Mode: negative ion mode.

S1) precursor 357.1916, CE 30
[59.014,100](C2H3O2-) [87.009,83](C3H3O3-) [143.071,52](C7H11O3-) [357.191,37](C18H29O7- (precursor)) [299.115,33] [99.046,33](C5H7O2-) [292.006,32]
Call: The ion is C18H29O7-. (p = 0.99). It comes off at 17.6 min.

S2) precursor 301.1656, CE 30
[59.014,100](C2H3O2-) [87.009,33](C3H3O3-) [121.030,33](C7H5O2- (C8H20O4 lost)) [301.166,29](C15H25O6- (precursor)) [99.045,26](C5H7O2-) [255.047,21] [57.040,20] [240.798,20] [155.106,20]
Call: The ion is C15H25O6-. (p = 0.99). It comes off at 17.6 min.

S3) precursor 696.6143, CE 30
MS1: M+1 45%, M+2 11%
[636.594,100](C40H78NO4- (C2H4O2 lost)) [637.596,18] [394.369,8](C25H48NO2-) [588.572,5](C39H74NO2- (C3H8O4 lost)) [254.249,4](C16H32NO-) [323.332,4](C22H43O-)
Call: The ion is C42H82NO6-. (p = 1.00). It comes off at 17.6 min.

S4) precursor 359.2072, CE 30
[59.014,100](C2H3O2-) [87.009,18](C3H3O3-) [83.904,14] [122.139,13] [103.095,13] [113.061,12](C6H9O2-) [130.848,12]
Call: The ion is C18H31O7-. (p = 0.98). It comes off at 17.6 min.

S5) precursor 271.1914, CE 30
[271.192,100](C15H27O4- (precursor)) [59.014,69](C2H3O2-) [87.009,44](C3H3O3- (C12H24O lost)) [115.881,33]
Call: The ion is C15H27O4-. (p = 0.93). It comes off at 17.6 min.

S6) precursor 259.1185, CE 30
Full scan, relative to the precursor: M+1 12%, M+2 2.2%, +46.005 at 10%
[259.119,100](C12H19O6- (precursor)) [87.009,83](C3H3O3- (C9H16O3 lost)) [59.014,49](C2H3O2-) [99.045,19](C5H7O2- (C7H12O4 lost)) [143.071,17](C7H11O3- (C5H8O3 lost)) [57.035,14](C3H5O-) [73.029,14](C3H5O2- (C9H14O4 lost)) [111.081,13](C7H11O- (C5H8O5 lost)) [113.061,10](C6H9O2- (C6H10O4 lost)) [121.030,9](C7H5O2- (C5H14O4 lost)) [97.066,8](C6H9O- (C6H10O5 lost)) [127.040,8](C6H7O3- (C6H12O3 lost)) [95.050,6](C6H7O- (C6H12O5 lost)) [153.092,6](C9H13O2- (C3H6O4 lost))
Call: The ion is C12H19O6-. (p = 1.00). It comes off at 17.6 min.

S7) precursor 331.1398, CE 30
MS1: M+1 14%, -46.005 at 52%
[59.014,100](C2H3O2-) [271.119,17](C13H19O6- (C2H4O2 lost)) [87.009,14](C3H3O3-) [68.898,10] [56.082,9]
Call: The ion is C15H23O8-. (p = 0.99). It comes off at 17.6 min.

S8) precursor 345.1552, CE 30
[59.014,100](C2H3O2-) [87.009,67](C3H3O3-) [345.157,32](C16H25O8- (precursor)) [113.061,26](C6H9O2-) [57.035,23](C3H5O-) [279.775,19] [152.080,17] [200.887,17] [61.918,16] [120.864,16] [116.038,15]
Call: The ion is C16H25O8-. (p = 0.97). It comes off at 17.6 min.

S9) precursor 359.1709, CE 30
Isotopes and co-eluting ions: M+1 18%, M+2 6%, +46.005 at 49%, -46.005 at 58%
[59.014,100](C2H3O2-) [97.066,18](C6H9O-) [99.045,17](C5H7O2-) [57.035,16](C3H5O-) [147.902,15] [87.009,15](C3H3O3-)
Call: The ion is C17H27O8-. (p = 0.99). It comes off at 17.6 min.

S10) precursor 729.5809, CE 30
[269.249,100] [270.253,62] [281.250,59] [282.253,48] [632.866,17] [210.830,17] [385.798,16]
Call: No confident match or formula. It comes off at 17.6 min.

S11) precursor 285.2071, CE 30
[59.014,100](C2H3O2-) [285.209,91](C16H29O4- (precursor)) [121.030,54](C7H5O2- (C9H24O2 lost)) [87.009,36](C3H3O3- (C13H26O lost)) [261.260,23] [265.223,21]
Call: The ion is C16H29O4-. (p = 0.95). It comes off at 17.6 min.

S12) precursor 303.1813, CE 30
[59.014,100](C2H3O2-) [87.009,33](C3H3O3-) [99.045,27](C5H7O2-)
Call: The ion is C15H27O6-. (p = 0.98). It comes off at 17.6 min.

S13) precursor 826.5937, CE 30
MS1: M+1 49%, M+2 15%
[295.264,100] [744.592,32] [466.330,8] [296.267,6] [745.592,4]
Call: Unassigned. It comes off at 17.6 min.

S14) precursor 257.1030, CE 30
[257.104,100](C12H17O6- (precursor)) [153.092,75](C9H13O2- (C3H4O4 lost)) [239.167,43] [137.062,42](C8H9O2- (C4H8O4 lost)) [133.041,39] [127.039,36](C6H7O3- (C6H10O3 lost))
Call: The ion is C12H17O6-. (p = 0.95). It comes off at 17.6 min.

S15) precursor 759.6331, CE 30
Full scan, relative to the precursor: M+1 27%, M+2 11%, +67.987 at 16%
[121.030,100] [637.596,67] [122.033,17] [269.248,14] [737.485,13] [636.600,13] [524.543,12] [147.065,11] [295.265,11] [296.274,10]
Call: Not annotated. It comes off at 17.6 min.

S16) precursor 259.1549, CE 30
[87.009,100](C3H3O3- (C10H20O2 lost)) [59.014,76](C2H3O2-) [259.156,44](C13H23O5- (precursor)) [99.045,28](C5H7O2- (C8H16O3 lost)) [121.030,23](C7H5O2- (C6H18O3 lost)) [143.071,22](C7H11O3- (C6H12O2 lost)) [94.872,18]
Call: The ion is C13H23O5-. (p = 1.00). It comes off at 17.6 min.

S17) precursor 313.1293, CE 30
[59.014,100](C2H3O2-) [91.022,90] [87.009,29](C3H3O3-) [142.012,25] [87.054,25]
Call: The ion is C15H21O7-. This ion alone may not settle the call. (p = 0.95). It comes off at 17.6 min.

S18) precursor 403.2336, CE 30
[59.014,100](C2H3O2-) [113.061,32](C6H9O2-) [87.009,21](C3H3O3-) [97.067,19](C6H9O-) [81.905,19] [366.216,17]
Call: The ion is C20H35O8-. (p = 0.98). It comes off at 17.6 min.

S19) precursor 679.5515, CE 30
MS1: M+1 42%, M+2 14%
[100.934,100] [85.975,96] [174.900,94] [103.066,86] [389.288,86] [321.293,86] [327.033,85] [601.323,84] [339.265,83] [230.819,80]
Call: Unknown. It comes off at 17.6 min.

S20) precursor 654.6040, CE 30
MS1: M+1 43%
[594.583,100](C38H76NO3- (C2H4O2 lost)) [350.343,17](C23H44NO-) [595.585,12] [562.556,7](C37H72NO2- (C3H8O3 lost)) [546.563,6](C37H72NO- (C3H8O4 lost)) [364.360,4]
Call: Ion C40H80NO5-, likely [M+CH3COO]- of C38H77NO3; structure open. Likely class: Sphingolipids. (p = 0.96). It comes off at 17.6 min.

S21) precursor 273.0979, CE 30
[59.014,100](C2H3O2-) [213.077,87](C10H13O5- (C2H4O2 lost)) [273.099,68](C12H17O7- (precursor)) [87.009,58](C3H3O3- (C9H14O4 lost)) [218.906,29] [59.078,28] [225.923,23] [61.915,23]
Call: The ion is C12H17O7-. (p = 0.99). It comes off at 17.6 min.

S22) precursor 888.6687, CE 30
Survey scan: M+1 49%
[295.264,100](C19H35O2-) [311.296,91](C20H39O2-) [814.633,55](C46H89NO8P- (C3H6O2 lost)) [267.233,33](C17H31O2-) [815.659,32] [339.327,24](C22H43O2-) [168.043,20](C4H11NO4P-) [744.601,8] [311.339,7] [296.269,6] [312.301,5] [283.265,5](C18H35O2-) [323.296,4](C21H39O2-)
Call: Head-group and chain ions give phosphatidylcholine: PC 19:1_20:0, C47H92NO8P, [M+CH3COO]-. It comes off at 17.6 min.

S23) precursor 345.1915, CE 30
[59.014,100](C2H3O2-) [87.009,31](C3H3O3-) [113.061,22](C6H9O2-) [97.076,14]
Call: The ion is C17H29O7-. (p = 0.97). It comes off at 17.6 min.

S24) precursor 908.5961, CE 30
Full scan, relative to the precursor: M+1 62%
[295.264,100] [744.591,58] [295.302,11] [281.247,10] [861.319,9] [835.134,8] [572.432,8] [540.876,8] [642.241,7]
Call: No confident match or formula. It comes off at 17.6 min.

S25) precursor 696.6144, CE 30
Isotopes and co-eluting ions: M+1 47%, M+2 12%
[636.594,100](C40H78NO4- (C2H4O2 lost)) [637.596,17] [394.372,6] [588.570,5]
Call: The ion is C42H82NO6-. (p = 1.00). It comes off at 17.6 min.

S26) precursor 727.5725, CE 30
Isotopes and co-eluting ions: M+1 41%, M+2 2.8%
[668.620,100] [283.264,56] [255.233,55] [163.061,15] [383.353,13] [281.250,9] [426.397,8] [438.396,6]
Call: Unknown. It comes off at 17.6 min.

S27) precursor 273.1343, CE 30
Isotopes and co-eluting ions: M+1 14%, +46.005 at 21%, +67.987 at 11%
[273.135,100](C13H21O6- (precursor)) [59.014,96](C2H3O2-) [213.077,59](C10H13O5- (C3H8O lost)) [87.009,27](C3H3O3- (C10H18O3 lost)) [97.065,21](C6H9O- (C7H12O5 lost))
Call: The ion is C13H21O6-. (p = 1.00). It comes off at 17.7 min.

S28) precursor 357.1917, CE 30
[59.014,100](C2H3O2-) [143.072,55](C7H11O3-) [87.009,51](C3H3O3-) [199.061,37](C9H11O5- (C9H18O2 lost)) [58.003,36] [113.062,35] [182.120,35]
Call: The ion is C18H29O7-. (p = 0.99). It comes off at 17.7 min.

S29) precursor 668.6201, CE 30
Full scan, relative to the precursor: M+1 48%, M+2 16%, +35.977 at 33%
[668.620,100](C41H82NO5- (precursor)) [383.353,27](C24H47O3-) [426.395,19](C26H52NO3-) [438.395,14](C27H52NO3-) [337.348,10](C23H45O-) [253.217,6](C16H29O2-) [382.369,6](C24H48NO2-) [241.218,5](C15H29O2-) [270.244,4](C16H32NO2-) [408.386,3](C26H50NO2-) [650.609,2](C41H80NO4- (H2O lost)) [384.356,2] [365.342,2](C24H45O2-) [632.599,2](C41H78NO3- (2 H2O lost))
Call: The ion is C41H82NO5-. Likely class: Sphingolipids. (p = 1.00). It comes off at 17.7 min.

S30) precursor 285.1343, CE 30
[59.014,100](C2H3O2-) [121.030,64](C7H5O2- (C7H16O4 lost)) [267.197,37] [110.988,22] [78.970,20]
Call: The ion is C14H21O6-. (p = 0.93). It comes off at 17.7 min.

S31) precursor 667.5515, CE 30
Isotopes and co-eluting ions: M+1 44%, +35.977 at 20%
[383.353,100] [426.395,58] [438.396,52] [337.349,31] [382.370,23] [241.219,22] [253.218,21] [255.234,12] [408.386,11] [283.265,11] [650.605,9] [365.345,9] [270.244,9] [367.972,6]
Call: Unknown. It comes off at 17.7 min.

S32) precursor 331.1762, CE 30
[59.014,100](C2H3O2-) [271.119,14](C13H19O6- (C3H8O lost)) [57.035,11](C3H5O-) [87.009,10](C3H3O3-) [129.138,10] [331.181,10] [108.143,8]
Call: The ion is C16H27O7-. (p = 0.98). It comes off at 17.7 min.

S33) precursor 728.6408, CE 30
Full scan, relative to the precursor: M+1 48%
[668.620,100](C41H82NO5- (C2H4O2 lost)) [669.624,15] [383.353,15](C24H47O3-) [426.395,10](C26H52NO3-) [438.395,8](C27H52NO3-) [281.249,5](C18H33O2-)
Call: Ion C43H86NO7-, likely [M+CH3COO]- of C41H83NO5; structure open. Likely class: Sphingolipids. (p = 0.99). It comes off at 17.7 min.

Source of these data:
Organism or sample type: Caenorhabditis elegans
Acquired on: Thermo Orbitrap ID-X Tribrid
Preparation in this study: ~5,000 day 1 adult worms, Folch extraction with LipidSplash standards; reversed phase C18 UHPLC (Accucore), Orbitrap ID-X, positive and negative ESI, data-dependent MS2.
Method: negative mode lipidomics, C18
Genotype: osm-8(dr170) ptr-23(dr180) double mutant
Medium: NGM plates with OP50, 51 mM NaCl
Time: day 1 adult
Material: whole worms (day 1 adults)
Project: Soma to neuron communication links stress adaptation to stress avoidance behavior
